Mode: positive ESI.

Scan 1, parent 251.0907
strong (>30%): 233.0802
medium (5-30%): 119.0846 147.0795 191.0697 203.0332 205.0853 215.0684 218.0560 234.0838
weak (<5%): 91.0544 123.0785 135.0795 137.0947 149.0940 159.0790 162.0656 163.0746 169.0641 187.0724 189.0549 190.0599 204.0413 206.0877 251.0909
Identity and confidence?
Citrinin, CC1=C2C(=COC(C)C2C)C(=O)C(C(=O)O)=C1O; C13H14O5, [M+H]+. No standard was run. Class: Benzopyrans. Confidence 0.99. Observed at 234 s.
Possible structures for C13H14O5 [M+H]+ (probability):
  Citrinin, CC1=C2C(=COC(C)C2C)C(=O)C(C(=O)O)=C1O, p=0.99
  none of these, p=0.01
Peak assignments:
  251.0909 = precursor
  233.0802 = C13H13O4+ loss of H2O
  215.0684 = C13H11O3+ loss of 2 H2O
  205.0853 = C12H13O3+ loss of CH2O2
  203.0332 = C11H7O4+ loss of C2H8O
  191.0697 = C11H11O3+ loss of C2H4O2
  147.0795 = C10H11O+
  119.0846 = C9H11+

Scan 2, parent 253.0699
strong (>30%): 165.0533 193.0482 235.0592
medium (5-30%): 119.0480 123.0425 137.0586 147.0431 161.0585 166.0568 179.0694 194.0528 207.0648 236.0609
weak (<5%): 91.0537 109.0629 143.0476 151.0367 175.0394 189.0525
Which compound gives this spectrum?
Likely formula C12H12O6 ([M+H]+, ion C12H13O6+). Confidence 0.93. Observed at 196 s.
Peak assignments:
  235.0592 = C12H11O5+ loss of H2O
  207.0648 = C11H11O4+ loss of CH2O2
  193.0482 = C10H9O4+ loss of C2H4O2
  179.0694 = C10H11O3+ loss of C2H2O3
  165.0533 = C9H9O3+ loss of C3H4O3
  161.0585 = C10H9O2+ loss of C2H4O4
  147.0431 = C9H7O2+
  137.0586 = C8H9O2+
  119.0480 = C8H7O+
  91.0537 = C7H7+

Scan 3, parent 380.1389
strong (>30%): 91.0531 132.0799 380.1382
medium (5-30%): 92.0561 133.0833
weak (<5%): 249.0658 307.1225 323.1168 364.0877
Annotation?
[M+H]+, C24H17N3O2, CN1C(=O)c2ccccc2-n2c(nc3ccccc3c2=O)C1=Cc1ccccc1, Benzomalvin B [level 2]. (Pyrimidodiazepines). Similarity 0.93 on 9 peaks. Observed at 252 s.
Peak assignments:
  380.1382 = precursor
  323.1168 = C22H15N2O+ loss of C2H3NO
  307.1225 = C22H15N2+ loss of C2H3NO2
  132.0799 = C9H10N+
  91.0531 = C7H7+ benzyl/tropylium

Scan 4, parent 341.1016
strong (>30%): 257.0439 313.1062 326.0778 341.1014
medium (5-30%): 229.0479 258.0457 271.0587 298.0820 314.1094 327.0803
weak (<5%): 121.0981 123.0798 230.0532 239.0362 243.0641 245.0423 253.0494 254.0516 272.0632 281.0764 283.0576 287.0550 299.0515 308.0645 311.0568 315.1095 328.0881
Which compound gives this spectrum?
The ion is C19H17O6+. Confidence 1.00. Observed at 276 s.
Peak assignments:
  341.1014 = precursor
  326.0778 = C18H14O6+•
  313.1062 = C18H17O5+ loss of CO
  271.0587 = C15H11O5+ loss of C4H6O
  257.0439 = C14H9O5+ loss of C5H8O
  245.0423 = C13H9O5+ loss of C6H8O
  229.0479 = C13H9O4+

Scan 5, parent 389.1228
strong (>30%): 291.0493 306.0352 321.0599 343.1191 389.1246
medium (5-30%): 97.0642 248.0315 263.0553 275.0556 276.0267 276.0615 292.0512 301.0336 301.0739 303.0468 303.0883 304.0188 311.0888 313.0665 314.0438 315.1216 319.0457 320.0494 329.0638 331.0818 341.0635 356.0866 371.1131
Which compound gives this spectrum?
Likely formula C20H20O8 ([M+H]+, ion C20H21O8+). Confidence 0.99. Observed at 283 s.
Possible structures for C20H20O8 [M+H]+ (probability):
  peniciherqueinone, COc1c(O)c2c3c(c1O)C(=O)C1(O)C(=C3C(C)=C(O)C2=O)OC(C)C1(C)C, p=0.30
  COc1c(O)c2c3c(c1O)C(=O)C1(O)OC(C)C(C)(C)C1=C3C(C)=C(O)C2=O, p=0.08
  none of these, p=0.62
Peak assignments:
  389.1246 = precursor
  341.0635 = C18H13O7+ loss of C2H8O
  329.0638 = C17H13O7+ loss of C3H8O
  321.0599 = C15H13O8+ loss of C5H8
  315.1216 = C18H19O5+ loss of C2H2O3
  311.0888 = C18H15O5+ loss of C2H6O3
  306.0352 = C14H10O8+•
  303.0468 = C15H11O7+ loss of C5H10O
  301.0336 = C15H9O7+ loss of C5H12O
  291.0493 = C14H11O7+ loss of C6H10O
  97.0642 = C6H9O+

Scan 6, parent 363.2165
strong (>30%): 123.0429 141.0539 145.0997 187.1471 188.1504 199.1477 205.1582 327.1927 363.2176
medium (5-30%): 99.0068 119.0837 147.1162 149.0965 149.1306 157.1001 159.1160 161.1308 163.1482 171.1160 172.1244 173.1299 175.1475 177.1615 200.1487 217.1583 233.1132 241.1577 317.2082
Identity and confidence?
Likely formula C21H30O5 ([M+H]+, ion C21H31O5+). Class: Naphthopyrans. Confidence 0.98. Observed at 231 s.
Possible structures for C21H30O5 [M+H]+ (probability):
  CC1CC(=O)C2=C(O1)OC1(C)CCC3(O)C(C)(C)CCC(=O)C3(C)C1C2, p=0.30
  Talarolutin A, CC1CC(=O)C2=C(O1)OC1(C)CCC3C(C)(C)C(O)CC(=O)C3(C)C1C2, p=0.17
  none of these, p=0.53
Peak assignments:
  363.2176 = precursor
  327.1927 = C21H27O3+ loss of 2 H2O
  317.2082 = C20H29O3+ loss of CH2O2
  241.1577 = C17H21O+
  217.1583 = C15H21O+
  205.1582 = C14H21O+
  199.1477 = C15H19+
  187.1471 = C14H19+
  175.1475 = C13H19+
  172.1244 = C13H16+•
  171.1160 = C13H15+
  161.1308 = C12H17+
  159.1160 = C12H15+
  157.1001 = C12H13+
  149.1306 = C11H17+
  147.1162 = C11H15+
  145.0997 = C11H13+
  141.0539 = C7H9O3+
  99.0068 = C4H3O3+

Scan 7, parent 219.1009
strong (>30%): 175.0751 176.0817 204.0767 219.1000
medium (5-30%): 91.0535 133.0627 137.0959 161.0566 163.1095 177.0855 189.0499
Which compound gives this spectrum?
Likely formula C13H14O3 ([M+H]+, ion C13H15O3+). Class: Benzopyrans. Confidence 0.98. Observed at 250 s.
Possible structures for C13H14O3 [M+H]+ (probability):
  7-methoxy-2,3,6-trimethylchromone, COc1cc2oc(C)c(C)c(=O)c2cc1C, p=0.13
  7-methoxy-2,3,8-trimethylchromen-4-one, COc1ccc2c(=O)c(C)c(C)oc2c1C, p=0.08
  2-ethyl-7-methoxy-5-methylchromen-4-one, CCc1cc(=O)c2c(C)cc(OC)cc2o1, p=0.06
  2-ethyl-7-methoxy-8-methylchromen-4-one, CCc1cc(=O)c2ccc(OC)c(C)c2o1, p=0.04
  none of these, p=0.69
Peak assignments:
  219.1000 = precursor
  204.0767 = C12H12O3+•
  176.0817 = C11H12O2+•
  175.0751 = C11H11O2+ loss of C2H4O
  137.0959 = C9H13O+ loss of C4H2O2
  91.0535 = C7H7+

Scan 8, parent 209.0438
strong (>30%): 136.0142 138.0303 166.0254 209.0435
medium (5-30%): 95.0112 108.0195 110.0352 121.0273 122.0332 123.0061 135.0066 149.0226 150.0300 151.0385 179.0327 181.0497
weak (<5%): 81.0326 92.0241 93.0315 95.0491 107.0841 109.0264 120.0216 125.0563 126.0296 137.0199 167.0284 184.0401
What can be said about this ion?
The ion is C10H9O5+. Confidence 1.00. Observed at 225 s.
Peak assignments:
  209.0435 = precursor
  179.0327 = C9H7O4+ loss of CH2O
  166.0254 = C8H6O4+•
  151.0385 = C8H7O3+ loss of C2H2O2
  150.0300 = C8H6O3+•
  149.0226 = C8H5O3+ loss of C2H4O2
  138.0303 = C7H6O3+•
  136.0142 = C7H4O3+•
  121.0273 = C7H5O2+ loss of C3H4O3
  108.0195 = C6H4O2+•
  95.0491 = C6H7O+
  95.0112 = C5H3O2+
  81.0326 = C5H5O+

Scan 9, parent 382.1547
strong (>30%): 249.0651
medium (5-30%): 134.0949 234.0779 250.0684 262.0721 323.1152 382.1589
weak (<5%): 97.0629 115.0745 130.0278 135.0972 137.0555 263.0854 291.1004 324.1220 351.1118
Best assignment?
Level 3: C24H19N3O2 | [M+H]+ | Benzomalvin-A or isomer | CN1C(=O)c2ccccc2-n2c(nc3ccccc3c2=O)C1Cc1ccccc1. Compound class: Organoheterocyclic compounds > Pyrimidodiazepines. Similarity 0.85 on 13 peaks. Observed at 261 s.
Peak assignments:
  351.1118 = C23H15N2O2+ loss of CH5N
  323.1152 = C22H15N2O+ loss of C2H5NO
  249.0651 = C15H9N2O2+
  234.0779 = C15H10N2O+•
  134.0949 = C9H12N+

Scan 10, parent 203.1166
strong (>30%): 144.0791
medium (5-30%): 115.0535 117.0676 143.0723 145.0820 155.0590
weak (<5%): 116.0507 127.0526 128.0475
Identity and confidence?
C12H14N2O, seen as [M+H]+. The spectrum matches N-Acetyltryptamine, c1[nH]c2ccccc2c1CCNC(C)=O (MSI level 2). (Indoles and derivatives). Observed at 188 s.
Peak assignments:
  155.0590 = C10H7N2+ loss of C2H8O
  144.0791 = C10H10N+ from *CCc1c[nH]c2ccccc12
  143.0723 = C10H9N+•
  127.0526 = C10H7+ loss of C2H8N2O
  115.0535 = C9H7+ loss of C3H8N2O

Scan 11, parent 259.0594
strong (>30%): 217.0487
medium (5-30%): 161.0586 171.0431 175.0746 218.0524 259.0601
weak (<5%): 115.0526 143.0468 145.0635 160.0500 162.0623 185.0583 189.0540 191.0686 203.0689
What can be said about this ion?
Likely formula C14H10O5 ([M+H]+, ion C14H11O5+). Confidence 0.99. Observed at 204 s.
Possible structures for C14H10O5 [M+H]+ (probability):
  8,10-dihydroxy-5-methylbenzo[h]chromene-2,4-dione, Cc1cc2cc(O)cc(O)c2c2c1C(=O)CC(=O)O2, p=0.30
  none of these, p=0.70
Peak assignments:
  259.0601 = precursor
  217.0487 = C12H9O4+ loss of C2H2O
  203.0689 = C12H11O3+ loss of C2O2
  189.0540 = C11H9O3+ loss of C3H2O2
  185.0583 = C12H9O2+ loss of C2H2O3
  175.0746 = C11H11O2+ loss of C3O3
  171.0431 = C11H7O2+ loss of C3H4O3
  161.0586 = C10H9O2+ loss of C4H2O3

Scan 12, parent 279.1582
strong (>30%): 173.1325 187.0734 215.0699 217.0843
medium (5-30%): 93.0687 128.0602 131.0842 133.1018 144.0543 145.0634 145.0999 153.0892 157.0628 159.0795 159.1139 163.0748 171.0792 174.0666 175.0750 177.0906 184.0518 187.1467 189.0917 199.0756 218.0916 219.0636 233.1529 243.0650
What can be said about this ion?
The ion is C16H23O4+. Confidence 0.94. Observed at 186 s.
Peak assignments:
  233.1529 = C15H21O2+ loss of CH2O2
  218.0916 = C13H14O3+•
  217.0843 = C13H13O3+ loss of C3H10O
  187.1467 = C14H19+ loss of C2H4O4
  177.0906 = C11H13O2+
  175.0750 = C11H11O2+
  174.0666 = C11H10O2+•
  163.0748 = C10H11O2+
  159.0795 = C11H11O+
  153.0892 = C9H13O2+
  145.0999 = C11H13+
  145.0634 = C10H9O+
  131.0842 = C10H11+
  93.0687 = C7H9+

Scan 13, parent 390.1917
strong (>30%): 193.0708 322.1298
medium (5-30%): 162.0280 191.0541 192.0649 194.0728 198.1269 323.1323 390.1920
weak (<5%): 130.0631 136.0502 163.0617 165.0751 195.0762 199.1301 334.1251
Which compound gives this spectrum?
Putatively Roquefortine C (C22H23N5O2, [M+H]+): C=CC(C)(C)C12CC3C(O)=NC(=Cc4cnc[nH]4)C(=O)N3C1Nc1ccccc12. Belongs to Organoheterocyclic compounds / Indoles and derivatives. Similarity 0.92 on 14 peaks. Observed at 212 s.
Peak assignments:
  390.1920 = precursor
  198.1269 = C14H16N+
  193.0708 = C8H9N4O2+
  191.0541 = C8H7N4O2+
  165.0751 = C7H9N4O+
  162.0280 = C7H4N3O2+

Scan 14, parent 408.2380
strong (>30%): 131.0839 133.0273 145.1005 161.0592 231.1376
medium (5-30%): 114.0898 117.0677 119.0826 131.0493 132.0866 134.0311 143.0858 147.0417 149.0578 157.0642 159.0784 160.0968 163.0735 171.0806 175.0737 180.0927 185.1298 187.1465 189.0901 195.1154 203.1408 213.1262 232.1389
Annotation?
Berkedrimane B, C22H33NO6, [M+H]+, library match (level 2). SMILES CC12C(OC(=O)C(NC(C)=O)C(C)C)CCC(C)(C)C1CC=C1C(=O)OCC12O. Class: Organoheterocyclic compounds > Naphthofurans. Observed at 245 s.
Peak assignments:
  231.1376 = C15H19O2+
  213.1262 = C15H17O+
  203.1408 = C14H19O+
  195.1154 = C15H15+
  189.0901 = C12H13O2+
  187.1465 = C14H19+
  175.0737 = C11H11O2+
  163.0735 = C10H11O2+
  161.0592 = C10H9O2+
  157.0642 = C11H9O+
  149.0578 = C9H9O2+
  145.1005 = C11H13+
  133.0273 = C8H5O2+
  131.0839 = C10H11+
  114.0898 = C6H12NO+ from *C(NC(C)=O)C(C)C

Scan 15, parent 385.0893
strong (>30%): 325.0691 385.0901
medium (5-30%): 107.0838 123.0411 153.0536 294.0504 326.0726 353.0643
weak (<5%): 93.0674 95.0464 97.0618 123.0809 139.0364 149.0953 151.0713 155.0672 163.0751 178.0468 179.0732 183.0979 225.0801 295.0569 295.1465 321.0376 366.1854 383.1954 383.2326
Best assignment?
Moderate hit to methyl asterrate, c1(O)cc(C)cc(Oc2c(OC)cc(O)cc2C(=O)OC)c1C(=O)OC; C18H18O8 as [M+Na]+. The formula is firmer than the structure. Class: Benzene and substituted derivatives. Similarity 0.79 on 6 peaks. Observed at 242 s.
Peak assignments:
  385.0901 = precursor
  325.0691 = C18H13O6+ loss of H5NaO2
  294.0504 = C17H10O5+•

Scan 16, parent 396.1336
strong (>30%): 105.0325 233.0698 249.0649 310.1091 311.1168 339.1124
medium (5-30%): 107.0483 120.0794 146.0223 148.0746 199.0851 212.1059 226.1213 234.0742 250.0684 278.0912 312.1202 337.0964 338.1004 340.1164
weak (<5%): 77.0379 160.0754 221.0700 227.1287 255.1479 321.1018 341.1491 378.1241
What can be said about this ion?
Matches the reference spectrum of 6'-methyl-3-phenylspiro[oxirane-2,7'-quinazolino[3,2-a][1,4]benzodiazepine]-5',13'-dione. Formula C24H17N3O3, ion [M+H]+, structure CN1C(=O)c2ccccc2-n2c(nc3ccccc3c2=O)C12OC2c1ccccc1. Regioisomers cannot be ruled out by MS2. (Organoheterocyclic compounds / Pyrimidodiazepines). Observed at 255 s.
Peak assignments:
  339.1124 = C22H15N2O2+ loss of C2H3NO
  337.0964 = C22H13N2O2+ loss of C2H5NO
  321.1018 = C22H13N2O+ loss of C2H5NO2
  311.1168 = C21H15N2O+ loss of C3H3NO2
  310.1091 = C21H14N2O+•
  278.0912 = C16H12N3O2+
  249.0649 = C15H9N2O2+
  233.0698 = C15H9N2O+
  221.0700 = C14H9N2O+
  148.0746 = C9H10NO+
  120.0794 = C8H10N+
  107.0483 = C7H7O+
  105.0325 = C7H5O+ benzoyl

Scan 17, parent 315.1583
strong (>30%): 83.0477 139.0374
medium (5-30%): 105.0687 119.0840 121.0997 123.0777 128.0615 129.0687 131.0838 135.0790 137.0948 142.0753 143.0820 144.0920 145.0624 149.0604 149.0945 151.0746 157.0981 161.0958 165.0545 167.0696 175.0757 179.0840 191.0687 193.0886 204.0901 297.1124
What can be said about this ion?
The ion is C19H23O4+. Confidence 0.99. Observed at 252 s.
Peak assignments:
  191.0687 = C11H11O3+
  179.0840 = C14H11+
  167.0696 = C9H11O3+
  165.0545 = C9H9O3+
  161.0958 = C11H13O+
  151.0746 = C9H11O2+
  149.0945 = C10H13O+
  144.0920 = C11H12+•
  139.0374 = C7H7O3+
  137.0948 = C9H13O+
  135.0790 = C9H11O+
  131.0838 = C10H11+
  129.0687 = C10H9+
  128.0615 = C10H8+•
  121.0997 = C9H13+
  119.0840 = C9H11+
  105.0687 = C8H9+
  83.0477 = C5H7O+

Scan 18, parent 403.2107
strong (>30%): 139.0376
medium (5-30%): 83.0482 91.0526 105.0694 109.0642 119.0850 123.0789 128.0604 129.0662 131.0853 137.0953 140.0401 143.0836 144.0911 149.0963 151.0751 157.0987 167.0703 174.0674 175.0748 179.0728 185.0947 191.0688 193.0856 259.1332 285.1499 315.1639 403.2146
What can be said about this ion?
Likely formula C23H30O6 ([M+H]+, ion C23H31O6+). Confidence 0.97. Observed at 253 s.
Possible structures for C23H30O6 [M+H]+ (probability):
  Citreoviridin, COc1cc(=O)oc(C=CC=CC=CC(C)=CC2(C)OC(C)C(C)(O)C2O)c1C, p=0.16
  Citreoviridin 1b, COc1cc(C=CC=CC=CC(C)=CC2(C)OC(C)C(C)(O)C2O)oc(=O)c1C, p=0.10
  none of these, p=0.74
Peak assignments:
  193.0856 = C11H13O3+
  191.0688 = C11H11O3+
  185.0947 = C13H13O+
  175.0748 = C11H11O2+
  151.0751 = C9H11O2+
  143.0836 = C11H11+
  139.0376 = C7H7O3+
  137.0953 = C9H13O+
  131.0853 = C10H11+
  128.0604 = C10H8+•
  123.0789 = C8H11O+
  119.0850 = C9H11+
  109.0642 = C7H9O+
  105.0694 = C8H9+
  83.0482 = C5H7O+

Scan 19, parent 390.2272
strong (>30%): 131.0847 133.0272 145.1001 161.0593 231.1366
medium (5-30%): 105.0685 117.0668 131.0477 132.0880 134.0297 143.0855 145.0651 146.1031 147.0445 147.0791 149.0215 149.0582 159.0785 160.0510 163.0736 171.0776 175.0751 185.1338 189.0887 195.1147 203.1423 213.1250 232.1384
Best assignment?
The ion is C22H32NO5+. Class: Naphthofurans. Confidence 1.00. Observed at 245 s.
Peak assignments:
  231.1366 = C15H19O2+
  213.1250 = C15H17O+
  203.1423 = C14H19O+
  195.1147 = C15H15+
  175.0751 = C11H11O2+
  163.0736 = C10H11O2+
  161.0593 = C10H9O2+
  159.0785 = C11H11O+
  149.0582 = C9H9O2+
  149.0215 = C8H5O3+
  147.0791 = C10H11O+
  145.1001 = C11H13+
  143.0855 = C11H11+
  133.0272 = C8H5O2+
  131.0847 = C10H11+
  131.0477 = C9H7O+
  105.0685 = C8H9+

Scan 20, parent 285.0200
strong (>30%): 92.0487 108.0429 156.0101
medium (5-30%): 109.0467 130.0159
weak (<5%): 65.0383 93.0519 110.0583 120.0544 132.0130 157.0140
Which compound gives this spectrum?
C10H9ClN4O2S, seen as [M+H]+. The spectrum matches Sulfachloropyridazine, c1cc(Cl)nnc1NS(=O)(=O)c1ccc(N)cc1 (MSI level 2). Compound class: Benzene and substituted derivatives. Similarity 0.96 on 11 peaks. Observed at 169 s.
Peak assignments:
  156.0101 = C6H6NO2S+ from *S(=O)(=O)c1ccc(N)cc1
  130.0159 = C4H5ClN3+ from *Nc1ccc(Cl)nn1
  120.0544 = C6H6N3+
  108.0429 = C6H6NO+
  92.0487 = C6H6N+ from *c1ccc(N)cc1
  65.0383 = C5H5+

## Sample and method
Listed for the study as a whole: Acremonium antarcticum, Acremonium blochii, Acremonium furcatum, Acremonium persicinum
Instrument: impact HD
Preparation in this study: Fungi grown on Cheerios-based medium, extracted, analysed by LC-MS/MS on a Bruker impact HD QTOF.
Method: LC-MS/MS, Bruker impact HD
Medium: Cheerios-based medium
Data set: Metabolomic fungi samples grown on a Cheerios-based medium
